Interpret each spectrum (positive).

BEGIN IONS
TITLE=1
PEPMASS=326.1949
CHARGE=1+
137.132 10 C10H17+
142.049 5 C6H8NO3+
154.049 85 C7H8NO3+
168.065 10 C8H10NO3+
182.081 9 C9H12NO3+
216.101 7
244.132 6 C15H18NO2+
290.174 36 C17H24NO3+
308.184 100 C17H26NO4+
END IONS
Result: Composition C17H28NO5+; not identified further. Elutes at 6.6 min.

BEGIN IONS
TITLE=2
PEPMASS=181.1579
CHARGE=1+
79.054 7 C6H7+
81.070 50 C6H9+
83.085 48 C6H11+
93.070 38 C7H9+
95.085 37 C7H11+
97.064 10 C6H9O+
97.101 32 C7H13+
107.085 82 C8H11+
109.101 19 C8H13+
111.080 9 C7H11O+
111.968 19
116.972 11
121.101 80 C9H13+
123.080 46 C8H11O+
125.095 10 C8H13O+
129.979 10
135.116 25 C10H15+
140.068 27
163.075 8
163.111 10
163.148 100 C12H19+
181.158 95 precursor
END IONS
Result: Composition C12H21O+; not identified further. Elutes at 6.7 min.

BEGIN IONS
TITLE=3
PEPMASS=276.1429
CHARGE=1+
87.044 22 C4H7O2+
155.070 100 C8H11O3+
173.081 21 C8H13O4+
241.106 11 C12H17O5+
259.117 50 C12H19O6+
276.143 17 precursor
END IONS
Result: Composition C12H22NO6+; not identified further. Elutes at 6.8 min.

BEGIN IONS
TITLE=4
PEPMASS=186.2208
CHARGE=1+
84.959 27
85.101 100 C6H13+
186.221 33 precursor
END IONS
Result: Composition C12H28N+; not identified further. Likely class: Organonitrogen compounds. Elutes at 6.9 min.

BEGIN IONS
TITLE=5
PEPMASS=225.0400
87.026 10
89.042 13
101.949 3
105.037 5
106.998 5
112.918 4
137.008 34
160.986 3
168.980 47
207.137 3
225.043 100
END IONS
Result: No annotation. Elutes at 7.1 min.

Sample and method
Source given for the study: environmental samples
Acquired on: Q Exactive
Setting: Amazon rain-forest soil
Extract: solid phase extraction (PPL), methanol
Method: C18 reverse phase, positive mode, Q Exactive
Material: soil dissolved organic matter
Title: Soil DOM
Tags: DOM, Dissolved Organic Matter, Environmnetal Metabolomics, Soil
